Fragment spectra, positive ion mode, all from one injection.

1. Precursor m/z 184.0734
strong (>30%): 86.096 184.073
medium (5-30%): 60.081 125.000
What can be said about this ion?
Phosphocholine, C[N+](C)(C)CCOP(=O)([O-])O; C5H15NO4P, [M]+. No standard was run. Confidence 0.96.
Assigned peaks: 184.073 precursor; 125.000 C2H6O4P+ loss of C3H9N; 86.096 C5H12N+ loss of H3PO4; 60.081 C3H10N+ protonated trimethylamine
Candidates for C5H14NO4P [M]+, with the chance of each: Phosphocholine, C[N+](C)(C)CCOP(=O)([O-])O 0.96; not listed 0.04

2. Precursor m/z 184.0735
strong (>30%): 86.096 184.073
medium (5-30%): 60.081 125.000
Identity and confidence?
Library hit: Phosphocholine; C5H15NO4P; [M]+; C(C[N+](C)(C)C)OP(=O)(O)O.
Assigned peaks: 184.073 precursor; 125.000 C2H6O4P+ loss of C3H9N; 86.096 C5H12N+ loss of H3PO4; 60.081 C3H10N+ protonated trimethylamine

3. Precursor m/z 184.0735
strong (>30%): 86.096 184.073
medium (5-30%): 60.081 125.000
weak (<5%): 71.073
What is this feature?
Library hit: Phosphocholine; C5H15NO4P; [M]+; C[N+](C)(C)CCOP(=O)(O)O. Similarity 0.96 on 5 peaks.
Assigned peaks: 184.073 precursor; 125.000 C2H6O4P+ loss of C3H9N; 86.096 C5H12N+ loss of H3PO4; 60.081 C3H10N+ protonated trimethylamine

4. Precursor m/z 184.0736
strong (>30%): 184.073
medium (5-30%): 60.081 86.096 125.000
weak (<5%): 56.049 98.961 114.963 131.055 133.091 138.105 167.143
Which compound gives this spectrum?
Phosphocholine, C[N+](C)(C)CCOP(=O)([O-])O; C5H15NO4P, [M]+. No standard was run. Confidence 0.93.
Assigned peaks: 184.073 precursor; 125.000 C2H6O4P+ loss of C3H9N; 86.096 C5H12N+ loss of H3PO4; 60.081 C3H10N+ protonated trimethylamine; 56.049 C3H6N+
Candidates for C5H14NO4P [M]+, with the chance of each: Phosphocholine, C[N+](C)(C)CCOP(=O)([O-])O 0.93; not listed 0.07

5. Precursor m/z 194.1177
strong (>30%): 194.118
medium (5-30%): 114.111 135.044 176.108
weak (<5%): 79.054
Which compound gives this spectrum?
Likely formula C11H15NO2 ([M+H]+, ion C11H16NO2+). Confidence 0.90.
Assigned peaks: 194.118 precursor; 176.108 C11H14NO+ loss of H2O; 135.044 C8H7O2+ loss of C3H9N; 79.054 C6H7+
Candidates for C11H15NO2 [M+H]+, with the chance of each: 1,3-Benzodioxolylbutanamine, CCC(N)Cc1ccc2c(c1)OCO2 0.26; 2-phenyl-2-(propan-2-ylamino)acetic acid, CC(C)NC(C(=O)O)c1ccccc1 0.05; not listed 0.69

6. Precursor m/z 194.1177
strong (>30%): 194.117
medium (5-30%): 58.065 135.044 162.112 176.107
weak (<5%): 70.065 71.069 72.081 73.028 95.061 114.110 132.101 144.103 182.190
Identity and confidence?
Likely formula C11H15NO2 ([M+H]+, ion C11H16NO2+). Confidence 0.95.
Assigned peaks: 194.117 precursor; 176.107 C11H14NO+ loss of H2O; 144.103 C7H14NO2+ loss of C4H2; 135.044 C8H7O2+ loss of C3H9N; 73.028 C3H5O2+; 72.081 C4H10N+; 70.065 C4H8N+; 58.065 C3H8N+

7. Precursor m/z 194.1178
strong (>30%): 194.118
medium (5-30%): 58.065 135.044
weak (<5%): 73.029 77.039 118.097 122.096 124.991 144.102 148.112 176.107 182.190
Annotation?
Ion formula C11H16NO2+; adduct and structure open. Confidence 0.96.
Assigned peaks: 194.118 precursor; 176.107 C11H14NO+ loss of H2O; 148.112 C10H14N+ loss of CH2O2; 144.102 C7H14NO2+ loss of C4H2; 135.044 C8H7O2+ loss of C3H9N; 122.096 C8H12N+ loss of C3H4O2; 77.039 C6H5+; 73.029 C3H5O2+; 58.065 C3H8N+

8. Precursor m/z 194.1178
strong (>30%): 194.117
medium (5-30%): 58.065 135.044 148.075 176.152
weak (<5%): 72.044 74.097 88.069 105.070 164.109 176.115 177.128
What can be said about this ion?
Likely formula C11H15NO2 ([M+H]+, ion C11H16NO2+). Confidence 0.92.
Assigned peaks: 194.117 precursor; 148.075 C9H10NO+ loss of C2H6O; 135.044 C8H7O2+ loss of C3H9N; 105.070 C8H9+ loss of C3H7NO2; 74.097 C4H12N+; 72.044 C3H6NO+; 58.065 C3H8N+
Candidates for C11H15NO2 [M+H]+, with the chance of each: 1,3-Benzodioxolylbutanamine, CCC(N)Cc1ccc2c(c1)OCO2 0.08; 3,4-Methylenedioxy-N-methylamphetamine (MDMA), CNC(C)Cc1ccc2c(c1)OCO2 0.06; CNC(C)Cc1cccc(C(=O)O)c1 (in silico) 0.05; not listed 0.81

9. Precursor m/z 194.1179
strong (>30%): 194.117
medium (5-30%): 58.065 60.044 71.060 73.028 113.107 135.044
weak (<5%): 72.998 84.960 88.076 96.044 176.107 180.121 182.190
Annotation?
Likely formula C11H15NO2 ([M+H]+, ion C11H16NO2+). Confidence 0.92.
Assigned peaks: 194.117 precursor; 176.107 C11H14NO+ loss of H2O; 135.044 C8H7O2+ loss of C3H9N; 96.044 C5H6NO+ loss of C6H10O; 88.076 C4H10NO+; 73.028 C3H5O2+; 60.044 C2H6NO+; 58.065 C3H8N+

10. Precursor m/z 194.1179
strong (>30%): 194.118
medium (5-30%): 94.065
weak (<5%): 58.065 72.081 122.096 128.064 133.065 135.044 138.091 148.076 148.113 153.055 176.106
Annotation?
Likely formula C11H15NO2 ([M+H]+, ion C11H16NO2+). Likely class: Benzene and substituted derivatives. Confidence 0.91.
Assigned peaks: 194.118 precursor; 176.106 C11H14NO+ loss of H2O; 148.113 C10H14N+ loss of CH2O2; 148.076 C9H10NO+ loss of C2H6O; 138.091 C8H12NO+ loss of C3H4O; 135.044 C8H7O2+ loss of C3H9N; 133.065 C9H9O+ loss of C2H7NO; 122.096 C8H12N+ loss of C3H4O2; 94.065 C6H8N+; 72.081 C4H10N+; 58.065 C3H8N+
Candidates for C11H15NO2 [M+H]+, with the chance of each: Isobutamben, CC(C)COC(=O)c1ccc(N)cc1 0.30; not listed 0.70

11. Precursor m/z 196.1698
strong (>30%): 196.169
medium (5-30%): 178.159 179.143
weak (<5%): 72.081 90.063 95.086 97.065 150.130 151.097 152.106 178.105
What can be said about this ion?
Likely formula C12H21NO ([M+H]+, ion C12H22NO+). Confidence 0.87.
Assigned peaks: 196.169 precursor; 179.143 C12H19O+ loss of NH3; 178.159 C12H20N+ loss of H2O; 152.106 C9H14NO+ loss of C3H8; 97.065 C6H9O+ loss of C6H13N; 95.086 C7H11+; 72.081 C4H10N+
Candidates for C12H21NO [M+H]+, with the chance of each: 3-(1-aminoethyl)adamantan-1-ol, CC(N)C12CC3CC(CC(O)(C3)C1)C2 0.39; 1,3-dimethyl-2-oxatricyclo[5.3.1.03,8]undecan-9-amine, CC12CC(N)C3C(CCCC3(C)O1)C2 0.05; 3-(2-aminoethyl)adamantan-1-ol, NCCC12CC3CC(CC(O)(C3)C1)C2 0.05; not listed 0.51

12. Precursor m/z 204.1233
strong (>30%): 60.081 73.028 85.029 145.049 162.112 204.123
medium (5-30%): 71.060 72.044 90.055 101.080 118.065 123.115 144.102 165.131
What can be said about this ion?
Ion formula C9H18NO4+; adduct and structure open. Likely class: Fatty Acyls. Confidence 1.00.
Assigned peaks: 204.123 precursor; 162.112 C7H16NO3+ loss of C2H2O; 145.049 C6H9O4+ loss of C3H9N; 144.102 C7H14NO2+ loss of C2H4O2; 118.065 C8H8N+ loss of CH10O4; 90.055 C3H8NO2+; 85.029 C4H5O2+; 73.028 C3H5O2+; 72.044 C3H6NO+; 60.081 C3H10N+
Candidates for C9H18NO4 [M]+, with the chance of each: Acetylcarnitine, CC(=O)OC(CC(=O)O)C[N+](C)(C)C 0.39; 2,2-diacetyloxyethyl(trimethyl)azanium, CC(=O)OC(C[N+](C)(C)C)OC(C)=O 0.09; [(2R)-4-acetyloxy-2-hydroxy-4-oxobutyl]-trimethylazanium, CC(=O)OC(=O)CC(O)C[N+](C)(C)C 0.03; not listed 0.49
